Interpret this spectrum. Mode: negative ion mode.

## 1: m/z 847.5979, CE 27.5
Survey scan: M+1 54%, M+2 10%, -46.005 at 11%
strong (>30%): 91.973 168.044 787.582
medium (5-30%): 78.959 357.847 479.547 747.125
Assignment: Ion formula C48H84N2O8P-; adduct and structure open. Likely class: Sphingolipids. Eluted at 478 s.
Fragment ions: 78.959 O3P- | 168.044 C4H11NO4P- | 787.582 C46H80N2O6P- (loss of C2H4O2)

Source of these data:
Source: Mus musculus
MS platform: Thermo Q Exactive Orbitrap
Sample metadata: treatment: vehicle; material: blood plasma; medium: control diet; diet: ctrl; sample source: Plasma; chromatography: Reversed phase; Thermo Acclaim C30 (150 x 2.1mm,3um)
Project: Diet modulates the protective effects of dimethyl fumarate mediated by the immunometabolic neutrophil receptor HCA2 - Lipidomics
